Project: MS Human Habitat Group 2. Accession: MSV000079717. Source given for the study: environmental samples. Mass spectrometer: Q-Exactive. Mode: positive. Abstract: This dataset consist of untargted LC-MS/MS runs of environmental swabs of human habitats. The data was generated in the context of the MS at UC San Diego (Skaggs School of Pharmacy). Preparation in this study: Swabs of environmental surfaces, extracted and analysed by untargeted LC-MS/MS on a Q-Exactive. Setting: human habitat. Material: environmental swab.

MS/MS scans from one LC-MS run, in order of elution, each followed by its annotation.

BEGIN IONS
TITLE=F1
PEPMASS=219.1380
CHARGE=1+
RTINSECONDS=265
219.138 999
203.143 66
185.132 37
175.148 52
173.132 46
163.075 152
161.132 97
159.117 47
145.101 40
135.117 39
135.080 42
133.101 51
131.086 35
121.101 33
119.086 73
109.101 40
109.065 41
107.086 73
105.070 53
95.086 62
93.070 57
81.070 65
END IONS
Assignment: Ion formula C14H19O2+; adduct and structure open. Estimated probability 1.00.
Assigned peaks: m/z 219.138 C14H19O2+ precursor | m/z 175.148 C13H19+ | m/z 173.132 C13H17+ | m/z 163.075 C10H11O2+ | m/z 161.132 C12H17+ | m/z 159.117 C12H15+ | m/z 145.101 C11H13+ | m/z 135.117 C10H15+ | m/z 135.080 C9H11O+ | m/z 133.101 C10H13+ | m/z 131.086 C10H11+ | m/z 121.101 C9H13+ | m/z 119.086 C9H11+ | m/z 109.101 C8H13+ | m/z 109.065 C7H9O+ | m/z 107.086 C8H11+ | m/z 105.070 C8H9+ | m/z 95.086 C7H11+ | m/z 93.070 C7H9+ | m/z 81.070 C6H9+

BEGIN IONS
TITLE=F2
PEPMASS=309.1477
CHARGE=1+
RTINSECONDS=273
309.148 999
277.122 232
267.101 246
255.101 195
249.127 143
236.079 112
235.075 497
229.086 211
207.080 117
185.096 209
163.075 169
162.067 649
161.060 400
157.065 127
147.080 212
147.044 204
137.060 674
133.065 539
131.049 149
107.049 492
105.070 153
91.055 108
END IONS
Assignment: Ion formula C20H21O3+; adduct and structure open. Estimated probability 0.98.
Assigned peaks: m/z 309.148 C20H21O3+ precursor | m/z 277.122 C19H17O2+ | m/z 267.101 C17H15O3+ | m/z 255.101 C16H15O3+ | m/z 249.127 C18H17O+ | m/z 235.075 C16H11O2+ | m/z 229.086 C14H13O3+ | m/z 207.080 C15H11O+ | m/z 185.096 C13H13O+ | m/z 163.075 C10H11O2+ | m/z 162.067 C10H10O2+• | m/z 161.060 C10H9O2+ | m/z 157.065 C11H9O+ | m/z 147.080 C10H11O+ | m/z 147.044 C9H7O2+ | m/z 137.060 C8H9O2+ | m/z 133.065 C9H9O+ | m/z 131.049 C9H7O+ | m/z 107.049 C7H7O+ | m/z 105.070 C8H9+ | m/z 91.055 C7H7+

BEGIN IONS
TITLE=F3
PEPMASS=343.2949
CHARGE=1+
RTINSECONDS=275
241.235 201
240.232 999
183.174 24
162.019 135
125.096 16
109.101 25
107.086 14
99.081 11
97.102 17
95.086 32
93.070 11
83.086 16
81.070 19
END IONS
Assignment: Ion formula C19H39N2O3+; adduct and structure open. Class: Carboxylic acids and derivatives. Estimated probability 1.00.
Assigned peaks: m/z 240.232 C15H30NO+

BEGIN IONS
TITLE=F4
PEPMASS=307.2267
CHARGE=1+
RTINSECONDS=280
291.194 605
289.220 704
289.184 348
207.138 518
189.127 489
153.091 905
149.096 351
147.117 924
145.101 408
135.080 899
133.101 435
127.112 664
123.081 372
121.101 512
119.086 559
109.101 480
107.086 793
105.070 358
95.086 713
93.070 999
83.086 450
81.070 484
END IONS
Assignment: Likely formula C19H30O3 ([M+H]+, ion C19H31O3+). Estimated probability 0.80.
Assigned peaks: m/z 291.194 C18H27O3+ | m/z 207.138 C13H19O2+ | m/z 189.127 C13H17O+ | m/z 153.091 C9H13O2+ | m/z 149.096 C10H13O+ | m/z 147.117 C11H15+ | m/z 145.101 C11H13+ | m/z 135.080 C9H11O+ | m/z 133.101 C10H13+ | m/z 127.112 C8H15O+ | m/z 121.101 C9H13+ | m/z 119.086 C9H11+ | m/z 109.101 C8H13+ | m/z 107.086 C8H11+ | m/z 105.070 C8H9+ | m/z 95.086 C7H11+ | m/z 93.070 C7H9+ | m/z 83.086 C6H11+ | m/z 81.070 C6H9+

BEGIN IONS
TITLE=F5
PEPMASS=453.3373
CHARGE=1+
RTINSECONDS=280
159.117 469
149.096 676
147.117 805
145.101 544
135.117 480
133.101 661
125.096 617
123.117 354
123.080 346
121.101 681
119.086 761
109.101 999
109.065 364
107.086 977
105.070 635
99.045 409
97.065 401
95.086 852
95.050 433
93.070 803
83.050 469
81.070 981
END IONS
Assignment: Ion formula C30H45O3+; adduct and structure open. Estimated probability 1.00.
Assigned peaks: m/z 159.117 C12H15+ | m/z 149.096 C10H13O+ | m/z 147.117 C11H15+ | m/z 145.101 C11H13+ | m/z 135.117 C10H15+ | m/z 133.101 C10H13+ | m/z 123.117 C9H15+ | m/z 121.101 C9H13+ | m/z 119.086 C9H11+ | m/z 109.101 C8H13+ | m/z 109.065 C7H9O+ | m/z 107.086 C8H11+ | m/z 105.070 C8H9+ | m/z 99.045 C5H7O2+ | m/z 97.065 C6H9O+ | m/z 95.086 C7H11+ | m/z 95.050 C6H7O+ | m/z 93.070 C7H9+ | m/z 83.050 C5H7O+ | m/z 81.070 C6H9+

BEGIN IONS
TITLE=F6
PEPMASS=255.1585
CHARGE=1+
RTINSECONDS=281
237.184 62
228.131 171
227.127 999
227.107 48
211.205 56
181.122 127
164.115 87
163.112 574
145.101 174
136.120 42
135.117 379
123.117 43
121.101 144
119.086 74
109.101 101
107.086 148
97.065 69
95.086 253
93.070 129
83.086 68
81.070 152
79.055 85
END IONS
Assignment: Likely formula C14H22O4 ([M+H]+, ion C14H23O4+). Estimated probability 1.00.
Assigned peaks: m/z 227.127 C12H19O4+ | m/z 181.122 C11H17O2+ | m/z 163.112 C11H15O+ | m/z 145.101 C11H13+ | m/z 135.117 C10H15+ | m/z 123.117 C9H15+ | m/z 121.101 C9H13+ | m/z 119.086 C9H11+ | m/z 109.101 C8H13+ | m/z 107.086 C8H11+ | m/z 97.065 C6H9O+ | m/z 95.086 C7H11+ | m/z 93.070 C7H9+ | m/z 83.086 C6H11+ | m/z 81.070 C6H9+ | m/z 79.055 C6H7+

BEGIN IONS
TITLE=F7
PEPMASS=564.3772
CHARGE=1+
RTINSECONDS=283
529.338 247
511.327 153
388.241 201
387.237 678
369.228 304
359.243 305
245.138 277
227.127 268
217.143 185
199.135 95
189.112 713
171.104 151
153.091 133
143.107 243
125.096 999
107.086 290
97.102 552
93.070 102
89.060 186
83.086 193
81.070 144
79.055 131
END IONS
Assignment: Likely formula C28H50O10 ([M+NH4]+, ion C28H54NO10+). Estimated probability 0.96.
Assigned peaks: m/z 529.338 C28H49O9+ | m/z 511.327 C28H47O8+ | m/z 387.237 C20H35O7+ | m/z 359.243 C19H35O6+ | m/z 245.138 C12H21O5+ | m/z 227.127 C12H19O4+ | m/z 217.143 C11H21O4+ | m/z 189.112 C9H17O4+ | m/z 171.104 C12H13N+• | m/z 153.091 C9H13O2+ | m/z 143.107 C8H15O2+ | m/z 107.086 C8H11+ | m/z 97.102 C7H13+ | m/z 93.070 C7H9+ | m/z 89.060 C4H9O2+ | m/z 83.086 C6H11+ | m/z 81.070 C6H9+ | m/z 79.055 C6H7+

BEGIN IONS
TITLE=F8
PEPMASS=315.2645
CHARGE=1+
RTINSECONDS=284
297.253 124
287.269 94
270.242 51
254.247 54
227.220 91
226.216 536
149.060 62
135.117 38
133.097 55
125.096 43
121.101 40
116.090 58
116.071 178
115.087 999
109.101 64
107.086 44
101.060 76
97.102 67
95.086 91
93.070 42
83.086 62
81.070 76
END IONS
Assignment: Likely formula C17H34N2O3 ([M+H]+, ion C17H35N2O3+). Estimated probability 0.96.
Assigned peaks: m/z 297.253 C17H33N2O2+ | m/z 287.269 C16H35N2O2+ | m/z 270.242 C16H32NO2+ | m/z 254.247 C16H32NO+ | m/z 226.216 C14H28NO+ | m/z 149.060 C9H9O2+ | m/z 133.097 C5H13N2O2+ | m/z 121.101 C9H13+ | m/z 116.071 C5H10NO2+ | m/z 115.087 C5H11N2O+ | m/z 109.101 C8H13+ | m/z 107.086 C8H11+ | m/z 101.060 C5H9O2+ | m/z 97.102 C7H13+ | m/z 95.086 C7H11+ | m/z 93.070 C7H9+ | m/z 83.086 C6H11+ | m/z 81.070 C6H9+

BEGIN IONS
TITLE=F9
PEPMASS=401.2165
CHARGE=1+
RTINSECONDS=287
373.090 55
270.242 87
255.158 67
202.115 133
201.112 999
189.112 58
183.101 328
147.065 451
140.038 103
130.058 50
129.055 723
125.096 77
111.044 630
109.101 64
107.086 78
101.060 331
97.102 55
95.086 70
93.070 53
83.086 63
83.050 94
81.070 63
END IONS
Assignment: Ion formula C20H33O8+; adduct and structure open. Estimated probability 0.91.
Assigned peaks: m/z 201.112 C10H17O4+ | m/z 189.112 C9H17O4+ | m/z 183.101 C10H15O3+ | m/z 147.065 C6H11O4+ | m/z 129.055 C6H9O3+ | m/z 111.044 C6H7O2+ | m/z 109.101 C8H13+ | m/z 107.086 C8H11+ | m/z 101.060 C5H9O2+ | m/z 97.102 C7H13+ | m/z 95.086 C7H11+ | m/z 93.070 C7H9+ | m/z 83.086 C6H11+ | m/z 83.050 C5H7O+ | m/z 81.070 C6H9+

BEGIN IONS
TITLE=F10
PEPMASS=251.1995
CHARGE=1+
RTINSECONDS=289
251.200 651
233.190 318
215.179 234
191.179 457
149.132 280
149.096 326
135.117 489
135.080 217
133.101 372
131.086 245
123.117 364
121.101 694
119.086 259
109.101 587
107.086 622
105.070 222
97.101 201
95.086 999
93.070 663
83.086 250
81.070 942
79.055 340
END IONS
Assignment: Ion formula C16H27O2+; adduct and structure open. Estimated probability 1.00.
Assigned peaks: m/z 251.200 C16H27O2+ precursor | m/z 233.190 C16H25O+ | m/z 215.179 C16H23+ | m/z 191.179 C14H23+ | m/z 149.132 C11H17+ | m/z 149.096 C10H13O+ | m/z 135.117 C10H15+ | m/z 135.080 C9H11O+ | m/z 133.101 C10H13+ | m/z 131.086 C10H11+ | m/z 123.117 C9H15+ | m/z 121.101 C9H13+ | m/z 119.086 C9H11+ | m/z 109.101 C8H13+ | m/z 107.086 C8H11+ | m/z 105.070 C8H9+ | m/z 97.101 C7H13+ | m/z 95.086 C7H11+ | m/z 93.070 C7H9+ | m/z 83.086 C6H11+ | m/z 81.070 C6H9+ | m/z 79.055 C6H7+

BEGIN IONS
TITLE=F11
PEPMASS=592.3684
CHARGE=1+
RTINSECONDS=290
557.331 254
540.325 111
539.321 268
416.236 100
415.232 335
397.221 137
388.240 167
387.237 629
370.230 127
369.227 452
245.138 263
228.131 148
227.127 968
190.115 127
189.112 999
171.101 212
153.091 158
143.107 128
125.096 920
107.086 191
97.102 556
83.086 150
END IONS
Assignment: Likely formula C29H50O11 ([M+NH4]+, ion C29H54NO11+). Estimated probability 1.00.
Assigned peaks: m/z 557.331 C29H49O10+ | m/z 539.321 C29H47O9+ | m/z 415.232 C21H35O8+ | m/z 387.237 C20H35O7+ | m/z 369.227 C20H33O6+ | m/z 245.138 C12H21O5+ | m/z 227.127 C12H19O4+ | m/z 189.112 C9H17O4+ | m/z 171.101 C9H15O3+ | m/z 153.091 C9H13O2+ | m/z 143.107 C8H15O2+ | m/z 107.086 C8H11+ | m/z 97.102 C7H13+ | m/z 83.086 C6H11+

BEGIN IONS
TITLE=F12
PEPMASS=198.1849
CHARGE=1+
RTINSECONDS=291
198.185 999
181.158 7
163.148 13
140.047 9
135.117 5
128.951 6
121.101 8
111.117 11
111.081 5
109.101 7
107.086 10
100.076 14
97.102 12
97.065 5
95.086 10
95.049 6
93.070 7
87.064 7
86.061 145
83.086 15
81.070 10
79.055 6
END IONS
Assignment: Likely formula C12H23NO ([M+H]+, ion C12H24NO+). Estimated probability 0.85.
Assigned peaks: m/z 198.185 C12H24NO+ precursor | m/z 181.158 C12H21O+ | m/z 163.148 C12H19+ | m/z 121.101 C9H13+ | m/z 111.117 C8H15+ | m/z 109.101 C8H13+ | m/z 107.086 C8H11+ | m/z 100.076 C5H10NO+ | m/z 97.102 C7H13+ | m/z 95.086 C7H11+ | m/z 95.049 C6H7O+ | m/z 93.070 C7H9+ | m/z 86.061 C4H8NO+ | m/z 83.086 C6H11+ | m/z 81.070 C6H9+ | m/z 79.055 C6H7+
